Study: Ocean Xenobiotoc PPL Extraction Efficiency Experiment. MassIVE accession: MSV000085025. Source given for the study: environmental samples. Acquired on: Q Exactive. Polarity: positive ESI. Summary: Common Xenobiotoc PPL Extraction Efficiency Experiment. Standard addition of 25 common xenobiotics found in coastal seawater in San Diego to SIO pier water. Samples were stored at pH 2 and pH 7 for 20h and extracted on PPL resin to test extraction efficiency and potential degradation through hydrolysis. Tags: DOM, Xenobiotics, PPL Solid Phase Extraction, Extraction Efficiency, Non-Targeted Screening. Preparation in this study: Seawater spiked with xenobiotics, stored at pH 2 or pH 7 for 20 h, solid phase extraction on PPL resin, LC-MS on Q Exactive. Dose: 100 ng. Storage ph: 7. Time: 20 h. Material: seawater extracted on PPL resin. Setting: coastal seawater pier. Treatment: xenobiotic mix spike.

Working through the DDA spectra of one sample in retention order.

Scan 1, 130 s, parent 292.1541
TALL (> 33 %): [292.1559 [C16H22NO4+ (precursor)]]
MEDIUM (8–33 %): [247.0955 / 274.1447 [C16H20NO3+]]
SHORT (≤ 8 %): [96.0813 [C6H10N+] / 119.0855 [C9H11+] / 201.0915 [C13H13O2+] / 256.1310 / 274.1102 / 274.1808 / 275.1060]
Interpretation: Composition C16H22NO4+; not identified further.

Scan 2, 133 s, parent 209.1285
TALL (> 33 %): [191.1180 [C11H15N2O+] / 209.1285 [C11H17N2O2+ (precursor)]]
SHORT (≤ 8 %): [149.0966 [C10H13O+] / 162.0786 / 165.0482 / 165.0641 / 165.1028 [C9H13N2O+] / 167.0820 [C8H11N2O2+] / 176.0947 / 191.0823]
Interpretation: Composition C11H17N2O2+; not identified further.

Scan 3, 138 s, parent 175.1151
TALL (> 33 %): [113.0964 [C7H13O+]]
MEDIUM (8–33 %): [99.0446 / 175.1129]
SHORT (≤ 8 %): [75.0447 / 83.0498 [C5H7O+] / 85.0290 / 87.0447 / 111.0445]
Interpretation: Composition C9H19OS+; not identified further.

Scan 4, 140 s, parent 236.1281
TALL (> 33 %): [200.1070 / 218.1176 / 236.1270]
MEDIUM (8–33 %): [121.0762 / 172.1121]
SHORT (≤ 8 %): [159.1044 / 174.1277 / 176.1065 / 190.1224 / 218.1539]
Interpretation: No annotation.

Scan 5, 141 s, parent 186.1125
TALL (> 33 %): [111.0807 [C7H11O+] / 168.0211 / 168.1019 [C9H14NO2+] / 186.1123 [C9H16NO3+ (precursor)]]
MEDIUM (8–33 %): [85.0653 [C5H9O+] / 93.0704 [C7H9+] / 126.0915 [C7H12NO+] / 137.0597 [C8H9O2+] / 155.0702 [C8H11O3+] / 173.0016]
Interpretation: Composition C9H16NO3+; not identified further.

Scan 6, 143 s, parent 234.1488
TALL (> 33 %): [234.1483 [C14H20NO2+ (precursor)]]
SHORT (≤ 8 %): [87.0446 [C4H7O2+] / 110.0604 [C6H8NO+] / 142.0863 [C7H12NO2+] / 144.0655 / 152.0706 [C8H10NO2+] / 188.1069 [C12H14NO+] / 202.1077 / 216.1017 / 216.1393 [C14H18NO+]]
Interpretation: Composition C14H20NO2+; not identified further.

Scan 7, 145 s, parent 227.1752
TALL (> 33 %): [227.1753 [C12H23N2O2+ (precursor)]]
MEDIUM (8–33 %): [96.0813 [C6H10N+] / 114.0917 [C6H12NO+] / 209.1650 [C12H21N2O+]]
SHORT (≤ 8 %): [79.0549 [C6H7+] / 113.1076 [C6H13N2+] / 124.0760 [C7H10NO+] / 126.0552 [C6H8NO2+] / 168.1018 [C9H14NO2+] / 209.1287]
Interpretation: Composition C12H23N2O2+; not identified further.

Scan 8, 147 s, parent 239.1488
TALL (> 33 %): [89.0603 [C4H9O2+] / 133.0860]
MEDIUM (8–33 %): [221.1294]
SHORT (≤ 8 %): [126.0916 / 151.0965 / 153.0911 / 177.1126 / 194.1174 / 221.1639 / 222.1119]
Interpretation: Composition C10H23O6+; not identified further. Likely class: Organooxygen compounds. May be an in-source fragment.

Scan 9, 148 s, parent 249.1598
TALL (> 33 %): [231.1492 [C14H19N2O+] / 249.1605 [C14H21N2O2+ (precursor)]]
MEDIUM (8–33 %): [231.1154]
SHORT (≤ 8 %): [186.1279 / 188.1435 [C13H18N+] / 189.1024 / 203.1183 [C12H15N2O+] / 214.1227 [C14H16NO+]]
Interpretation: Ion C14H21N2O2+, likely [M+H]+ of C14H20N2O2; structure open.

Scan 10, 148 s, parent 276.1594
TALL (> 33 %): [276.1603 [C16H22NO3+ (precursor)]]
SHORT (≤ 8 %): [85.0290 [C4H5O2+] / 130.0655 [C9H8N+] / 158.0602 [C10H8NO+] / 214.1590 [C15H20N+] / 216.1367 / 230.1545 [C15H20NO+] / 258.1230 / 258.1499 [C16H20NO2+] / 259.1068]
Interpretation: Ion C16H22NO3+, likely [M+H]+ of C16H21NO3; structure open.
Possible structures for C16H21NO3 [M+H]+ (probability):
- Annotine, CC12CC34C5CCCN3CC=CC4(O)C1CC5OC2=O (0.18)
- something else (0.82)

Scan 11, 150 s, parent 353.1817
TALL (> 33 %): [325.1869 [C15H25N4O4+] / 353.1810 [C16H25N4O5+ (precursor)]]
MEDIUM (8–33 %): [184.1080 [C8H14N3O2+] / 212.1030 [C9H14N3O3+] / 307.1767 [C15H23N4O3+]]
SHORT (≤ 8 %): [167.0814 [C8H11N2O2+] / 290.1491 / 308.1597 / 335.1210 / 335.1686]
Interpretation: Composition C16H25N4O5+; not identified further.

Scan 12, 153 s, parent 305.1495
TALL (> 33 %): [259.1442 [C15H19N2O2+] / 305.1509 [C16H21N2O4+ (precursor)]]
SHORT (≤ 8 %): [98.0604 [C5H8NO+] / 216.1392 / 226.1231 [C15H16NO+] / 230.1046 / 231.1140 [C13H15N2O2+] / 287.1404 [C16H19N2O3+]]
Interpretation: Composition C16H21N2O4+; not identified further.
Possible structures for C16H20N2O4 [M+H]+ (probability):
- O=C1CC2OCC=C3CN4CCC5(C(=O)O)C(N1)C2C3CC45 (0.06)
- CCC1=C(C=C2NC(=O)C(CCC(=O)O)=C2C)NC(=O)C1C (0.05)
- CCC1C(=O)NC(C=C2NC(=O)C(CCC(=O)O)=C2C)=C1C (0.04)
- something else (0.85)

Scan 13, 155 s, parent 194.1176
TALL (> 33 %): [162.0912 [C10H12NO+] / 194.1176 [C11H16NO2+ (precursor)]]
MEDIUM (8–33 %): [134.0965 [C9H12N+] / 176.1066 [C11H14NO+] / 181.0721]
SHORT (≤ 8 %): [135.0442 [C8H7O2+] / 136.0759 [C8H10NO+] / 163.0616 / 176.0694 / 181.0600]
Interpretation: Composition C11H16NO2+; not identified further.

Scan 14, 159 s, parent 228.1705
TALL (> 33 %): [168.1383 [C10H18NO+] / 186.1488 [C10H20NO2+] / 228.1707 [C11H22N3O2+ (precursor)]]
MEDIUM (8–33 %): [142.0863 [C7H12NO2+] / 150.1278 [C10H16N+]]
SHORT (≤ 8 %): [107.0859 [C8H11+] / 124.0760 [C7H10NO+] / 172.1083 [C7H14N3O2+] / 210.1115 / 210.1614 [C11H20N3O+]]
Interpretation: Tentative composition C11H22N3O2+.

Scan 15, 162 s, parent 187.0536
TALL (> 33 %): [156.0114 [C6H6NO2S+] / 169.0430 [C7H9N2OS+] / 174.0220]
MEDIUM (8–33 %): [151.0325 [C7H7N2S+] / 187.0535 [C7H11N2O2S+ (precursor)]]
SHORT (≤ 8 %): [109.0651 [C7H9O+] / 112.0761 / 129.9959 [C4H4NO2S+] / 131.1180]
Interpretation: Ion C7H11N2O2S+, likely [M+H]+ of C7H10N2O2S; structure open. Likely class: Azoles.
Possible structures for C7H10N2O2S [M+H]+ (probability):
- 2-(1-hydroxyethyl)-N-methyl-1,3-thiazole-4-carboxamide, CNC(=O)c1csc(C(C)O)n1 (0.47)
- something else (0.53)

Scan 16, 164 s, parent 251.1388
TALL (> 33 %): [251.1396 [C13H19N2O3+ (precursor)]]
MEDIUM (8–33 %): [122.0603 [C7H8NO+] / 140.0707 [C7H10NO2+] / 176.1070 [C11H14NO+] / 206.1174 [C12H16NO2+] / 233.1290 [C13H17N2O2+] / 234.1124 [C13H16NO3+]]
SHORT (≤ 8 %): [192.1497 / 205.1357 / 233.0958]
Interpretation: Ion C13H19N2O3+, likely [M+H]+ of C13H18N2O3; structure open.
Possible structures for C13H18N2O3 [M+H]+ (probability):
- Cladosin C (major tautomer), CC(C)=C1NC(=O)C(C(=N)C=CCC(C)O)=C1O (0.13)
- something else (0.87)

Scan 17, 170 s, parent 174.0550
TALL (> 33 %): [146.0600 [C9H8NO+] / 174.0550 [C10H8NO2+ (precursor)]]
MEDIUM (8–33 %): [97.0652]
SHORT (≤ 8 %): [128.0495 [C9H6N+]]
Interpretation: Composition C10H8NO2+; not identified further.

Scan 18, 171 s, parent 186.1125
TALL (> 33 %): [110.0604 [C6H8NO+]]
MEDIUM (8–33 %): [112.0760 [C6H10NO+] / 127.0630 / 142.0863 [C7H12NO2+] / 186.1131 [C9H16NO3+ (precursor)]]
SHORT (≤ 8 %): [82.0657 [C5H8N+] / 126.0552 [C6H8NO2+] / 126.0916 / 154.0863 [C8H12NO2+] / 168.1015 [C9H14NO2+]]
Interpretation: Composition C9H16NO3+; not identified further.

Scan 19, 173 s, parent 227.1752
TALL (> 33 %): [100.1125 [C6H14N+] / 227.1763 [C12H23N2O2+ (precursor)]]
MEDIUM (8–33 %): [151.0729 / 165.0885 / 209.1649 [C12H21N2O+]]
SHORT (≤ 8 %): [95.0497 [C6H7O+] / 121.1014 / 182.1175 [C10H16NO2+] / 191.1060 / 210.1118]
Interpretation: Tentative composition C12H23N2O2+.

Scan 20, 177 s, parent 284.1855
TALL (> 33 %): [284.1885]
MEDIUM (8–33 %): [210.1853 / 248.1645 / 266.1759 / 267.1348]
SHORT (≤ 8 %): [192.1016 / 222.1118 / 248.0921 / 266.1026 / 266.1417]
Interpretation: No annotation.

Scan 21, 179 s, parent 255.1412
TALL (> 33 %): [255.1418 [C14H23O2S+ (precursor)]]
MEDIUM (8–33 %): [97.0111 [C5H5S+] / 141.0368 [C7H9OS+] / 195.1202 [C12H19S+]]
SHORT (≤ 8 %): [99.0266 [C5H7S+] / 101.0423 [C5H9S+] / 113.0423 [C6H9S+] / 159.0474 [C7H11O2S+] / 161.1324 [C12H17+] / 237.1319 [C14H21OS+]]
Interpretation: Composition C14H23O2S+; not identified further.

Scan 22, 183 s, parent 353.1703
TALL (> 33 %): [353.1711 [C17H25N2O6+ (precursor)]]
MEDIUM (8–33 %): [219.1128 [C12H15N2O2+]]
SHORT (≤ 8 %): [99.0446 / 127.0392 [C6H7O3+] / 145.0499 [C6H9O4+] / 147.0920 [C9H11N2+] / 201.1033 [C12H13N2O+] / 335.1209 / 335.1598 / 336.1515]
Interpretation: Tentative composition C17H25N2O6+.

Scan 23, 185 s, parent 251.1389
TALL (> 33 %): [251.1402 [C13H19N2O3+ (precursor)]]
MEDIUM (8–33 %): [206.1175 [C12H16NO2+] / 233.1296 [C13H17N2O2+] / 234.1123 [C13H16NO3+]]
SHORT (≤ 8 %): [138.0912 [C8H12NO+] / 188.1071 [C12H14NO+] / 191.1197 / 192.1021 [C11H14NO2+] / 215.1195 / 219.1490]
Interpretation: Composition C13H19N2O3+; not identified further.

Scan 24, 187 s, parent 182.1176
TALL (> 33 %): [85.0654 [C5H9O+] / 164.1071 [C10H14NO+] / 182.1175 [C10H16NO2+ (precursor)]]
MEDIUM (8–33 %): [98.0605 [C5H8NO+] / 136.0757 [C8H10NO+] / 154.0863 [C8H12NO2+] / 165.0547]
SHORT (≤ 8 %): [124.0759 [C7H10NO+] / 124.1122 [C8H14N+] / 164.0702]
Interpretation: Composition C10H16NO2+; not identified further.

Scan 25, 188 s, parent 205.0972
TALL (> 33 %): [205.0972 [C11H13N2O2+ (precursor)]]
MEDIUM (8–33 %): [161.0709 [C9H9N2O+]]
SHORT (≤ 8 %): [95.0497 [C6H7O+] / 159.0917 [C10H11N2+] / 159.1165 / 160.0757 [C10H10NO+] / 163.1116 / 187.0871 [C11H11N2O+] / 187.1242 / 188.0708 [C11H10NO2+]]
Interpretation: Composition C11H13N2O2+; not identified further.

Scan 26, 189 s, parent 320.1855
TALL (> 33 %): [320.1872 [C18H26NO4+ (precursor)]]
SHORT (≤ 8 %): [91.0547 [C7H7+] / 119.0858 [C9H11+] / 150.1277 [C10H16N+] / 257.1503 / 261.9760 / 275.1390 / 302.1457 / 302.1774 / 303.1351]
Interpretation: Composition C18H26NO4+; not identified further.

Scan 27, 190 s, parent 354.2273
TALL (> 33 %): [336.2171 [C19H30NO4+] / 354.2288 [C19H32NO5+ (precursor)]]
MEDIUM (8–33 %): [204.1748 [C14H22N+] / 260.2010 [C17H26NO+]]
SHORT (≤ 8 %): [150.1278 [C10H16N+] / 262.2159 / 274.2173 [C18H28NO+] / 290.2114 [C18H28NO2+] / 336.1506 / 337.1327]
Interpretation: Ion C19H32NO5+, likely [M+H]+ of C19H31NO5; structure open.

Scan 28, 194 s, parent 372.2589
TALL (> 33 %): [89.0602 [C4H9O2+] / 133.0860 / 327.2013 [C14H31O8+]]
MEDIUM (8–33 %): [150.1275 [C10H16N+] / 177.1122 [C8H17O4+] / 319.1182 / 337.1281]
SHORT (≤ 8 %): [195.1222 / 239.1493 [C10H23O6+] / 355.1365]
Interpretation: Ion C16H38NO8+, likely [M+NH4]+ of C16H34O8; structure open. Likely class: Organooxygen compounds.
Possible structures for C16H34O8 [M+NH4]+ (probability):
- CCOCCOCCOCCOCCOCCOCCOCCO (0.20)
- something else (0.80)

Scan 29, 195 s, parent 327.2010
TALL (> 33 %): [89.0602 [C4H9O2+] / 133.0860]
MEDIUM (8–33 %): [177.1122 [C8H17O4+] / 327.2037 [C14H31O8+ (precursor)]]
SHORT (≤ 8 %): [87.0446]
Interpretation: Composition C14H31O8+; not identified further. Likely class: Organooxygen compounds. Possibly an in-source product of 28.

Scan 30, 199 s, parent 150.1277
TALL (> 33 %): [91.0547 [C7H7+]]
MEDIUM (8–33 %): [119.0857 [C9H11+] / 150.1277 [C10H16N+ (precursor)]]
Interpretation: Composition C10H16N+; not identified further. Likely class: Benzene and substituted derivatives.

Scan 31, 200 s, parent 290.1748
TALL (> 33 %): [290.1753 [C17H24NO3+ (precursor)]]
SHORT (≤ 8 %): [212.1436 [C15H18N+] / 230.1173 [C14H16NO2+] / 230.1541 [C15H20NO+] / 237.1111 / 254.1541 [C17H20NO+] / 255.1224 / 272.1320 / 272.1652 [C17H22NO2+] / 273.1251]
Interpretation: Composition C17H24NO3+; not identified further.

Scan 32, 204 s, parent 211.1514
TALL (> 33 %): [211.1515 [C13H23S+ (precursor)]]
MEDIUM (8–33 %): [81.0704 [C6H9+] / 95.0860 [C7H11+] / 101.0424 [C5H9S+] / 121.1014 / 129.0734 [C7H13S+]]
SHORT (≤ 8 %): [93.0704 [C7H9+] / 107.0859 [C8H11+] / 115.0579 [C6H11S+] / 141.0733 [C8H13S+]]
Interpretation: Composition C13H23S+; not identified further.

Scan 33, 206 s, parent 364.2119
TALL (> 33 %): [364.2130 [C20H30NO5+ (precursor)]]
MEDIUM (8–33 %): [332.1858 [C19H26NO4+]]
SHORT (≤ 8 %): [124.1124 [C8H14N+] / 288.1947 / 314.1757 [C19H24NO3+] / 318.2042 / 346.1299 / 346.1691 / 346.2024 [C20H28NO4+] / 347.1615]
Interpretation: Ion C20H30NO5+, likely [M+H]+ of C20H29NO5; structure open.

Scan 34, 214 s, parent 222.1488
TALL (> 33 %): [222.1487 [C13H20NO2+ (precursor)]]
MEDIUM (8–33 %): [108.0811 [C7H10N+] / 150.0914 [C9H12NO+] / 194.1175 [C11H16NO2+] / 204.1018 / 204.1382 [C13H18NO+]]
SHORT (≤ 8 %): [122.0967 [C8H12N+] / 176.1066 [C11H14NO+] / 176.1432 [C12H18N+] / 179.1067 [C11H15O2+]]
Interpretation: Composition C13H20NO2+; not identified further.

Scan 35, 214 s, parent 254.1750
TALL (> 33 %): [254.1754 [C14H24NO3+ (precursor)]]
MEDIUM (8–33 %): [218.1540 [C14H20NO+] / 236.1645 [C14H22NO2+]]
SHORT (≤ 8 %): [96.0812 [C6H10N+] / 114.0916 [C6H12NO+] / 152.1069 [C9H14NO+] / 194.1537 [C12H20NO+] / 212.1280 [C11H18NO3+] / 236.1290 / 236.1992]
Interpretation: Ion C14H24NO3+, likely [M+H]+ of C14H23NO3; structure open.

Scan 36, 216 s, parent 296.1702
TALL (> 33 %): [87.0446 [C4H7O2+] / 89.0603 [C4H9O2+] / 103.0394 [C4H7O3+]]
MEDIUM (8–33 %): [131.0704 [C6H11O3+] / 133.0860 / 147.0654 [C6H11O4+] / 175.0970 [C8H15O4+] / 177.1125 [C8H17O4+] / 278.1401 / 279.1452 [C12H23O7+]]
Interpretation: Composition C12H26NO7+; not identified further.

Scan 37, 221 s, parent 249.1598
TALL (> 33 %): [231.1491 [C14H19N2O+] / 249.1608 [C14H21N2O2+ (precursor)]]
MEDIUM (8–33 %): [203.1548 [C13H19N2+]]
SHORT (≤ 8 %): [93.0704 [C7H9+] / 188.1309 [C12H16N2+•] / 204.1019 [C12H14NO2+] / 205.1702 [C13H21N2+] / 216.1257 / 231.1172 / 232.0965]
Interpretation: Composition C14H21N2O2+; not identified further.

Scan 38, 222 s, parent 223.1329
TALL (> 33 %): [95.0497 [C6H7O+] / 97.0653 [C6H9O+] / 109.0652 [C7H9O+] / 135.1169 [C10H15+] / 159.1169 [C12H15+] / 163.1117 [C11H15O+] / 177.1273 [C12H17O+] / 187.1118 [C13H15O+] / 205.1219 [C13H17O2+] / 223.1344 [C13H19O3+ (precursor)]]
Interpretation: Composition C13H19O3+; not identified further.
